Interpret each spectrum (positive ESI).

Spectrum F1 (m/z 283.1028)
[188.073,66]
[177.133,41]
[175.059,46]
[162.007,48]
[159.087,119] = C5H11N4O2+
[157.080,62]
[155.063,50]
[151.062,999] = C8H9NO2+•
[151.036,69]
[146.061,155]
[146.016,48]
[144.079,57]
[144.063,60]
[144.041,58] = C4H6N3O3+
[142.064,55]
[137.047,255] = C7H7NO2+•
[134.048,48]
[133.028,42] = C8H5O2+
[132.082,90]
[119.038,43]
[118.069,81]
[117.050,40]
[110.061,45] = C6H8NO+
[110.034,118] = C4H4N3O+
[94.042,46]
[91.061,44]
[84.084,56]
[81.031,49]
Call: C11H15N4O5+; most likely C11H14N4O5 as [M+H]+. No structure assigned. Confidence 0.91. Observed at 1.4 min.
Structure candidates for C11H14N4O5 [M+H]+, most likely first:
- 1-Methylinosine, Cn1cnc2c(ncn2C2OC(CO)C(O)C2O)c1=O: 24%
- something else: 76%

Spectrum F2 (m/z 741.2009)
[705.187,51]
[675.179,53]
[651.191,40]
[621.156,64] = C32H29O13+
[585.138,47]
[409.090,46] = C22H17O8+
[391.084,38]
[385.095,41]
[379.080,72] = C21H15O7+
[339.106,122] = C16H19O8+
[337.161,39]
[337.062,45] = C8H17O14+
[327.204,51]
[326.206,74]
[313.071,38]
[295.058,35]
[263.139,88]
[231.070,36]
[215.131,38]
[213.120,44]
[211.139,37]
[208.058,43]
[207.065,142] = C11H11O4+
[190.048,55]
[178.058,136]
[177.054,999] = C10H9O3+
[162.055,49]
[147.047,38]
Call: Ion formula C36H37O17+; adduct and structure open. Confidence 0.92. Observed at 3.8 min.

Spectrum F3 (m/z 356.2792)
[356.277,120] = C20H38NO4+ (precursor)
[320.204,70]
[215.198,52]
[199.154,46]
[191.173,48]
[186.216,72]
[146.105,55]
[144.097,83]
[137.126,59]
[137.056,50]
[132.097,49]
[131.088,56]
[130.998,49]
[129.077,101]
[121.101,90] = C9H13+
[109.099,64]
[108.089,84]
[103.050,44]
[98.107,55]
[95.086,86] = C7H11+
[94.076,46]
[93.069,57] = C7H9+
[91.052,91]
[86.034,54]
[85.028,999] = C4H5O2+
[82.036,47]
Call: Ion formula C20H38NO4+; adduct and structure open. Confidence 0.96. Observed at 6.3 min.

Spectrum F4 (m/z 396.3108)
[396.314,166] = C23H42NO4+ (precursor)
[209.130,55]
[182.971,73]
[182.118,66] = C10H16NO2+
[175.143,67]
[147.105,52]
[144.104,207]
[135.118,90]
[129.077,96]
[124.041,65]
[123.043,279]
[119.082,55]
[117.037,55]
[113.099,75]
[109.105,98]
[109.063,58]
[105.068,59]
[104.108,68]
[96.091,61]
[95.085,440] = C7H11+
[93.074,68]
[92.056,69]
[91.054,137] = C7H7+
[87.028,69]
[86.032,172]
[85.028,999] = C4H5O2+
[81.067,91]
Call: Ion formula C23H42NO4+; adduct and structure open. Confidence 0.98. Observed at 7.1 min.

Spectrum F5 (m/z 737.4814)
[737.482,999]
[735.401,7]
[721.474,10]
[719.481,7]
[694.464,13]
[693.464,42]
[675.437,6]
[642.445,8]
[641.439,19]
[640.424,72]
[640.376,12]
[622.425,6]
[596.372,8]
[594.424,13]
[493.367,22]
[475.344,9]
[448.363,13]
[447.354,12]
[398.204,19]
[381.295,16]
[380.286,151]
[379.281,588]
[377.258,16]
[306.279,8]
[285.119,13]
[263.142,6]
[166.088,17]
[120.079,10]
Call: C40H66N4NaO7+; most likely C40H66N4O7 as [M+Na]+. No structure assigned. This ion alone may not settle the call. Confidence 0.91. Observed at 8.2 min.

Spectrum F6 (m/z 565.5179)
[266.254,245]
[265.251,991] = C18H33O+
[247.242,999] = C18H31+
[209.188,154]
[191.178,240] = C14H23+
[181.156,163]
[177.162,252]
[167.143,305] = C11H19O+
[165.162,175]
[163.146,405]
[153.128,284] = C10H17O+
[151.145,211]
[150.136,175]
[149.133,571] = C11H17+
[139.111,335] = C9H15O+
[135.118,764]
[125.097,179] = C8H13O+
[123.119,314]
[121.101,650] = C9H13+
[111.117,371] = C8H15+
[109.101,502] = C8H13+
[107.085,379] = C8H11+
[97.103,348]
[97.065,180] = C6H9O+
[95.086,597] = C7H11+
[93.072,234]
[83.087,174]
[81.071,169]
Call: Ion formula C36H69O4+; adduct and structure open. Confidence 1.00. Observed at 8.8 min.

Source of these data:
Source: Mus musculus
Instrument: maXis
Preparation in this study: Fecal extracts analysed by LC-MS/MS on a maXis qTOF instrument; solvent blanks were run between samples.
Run details: material: feces; time: 24 hours; method: maXis qTOF, LC-MS/MS; treatment: antibiotics (ampicillin, vancomycin, neomycin, metronidazole) and bile acid gavage
Dataset: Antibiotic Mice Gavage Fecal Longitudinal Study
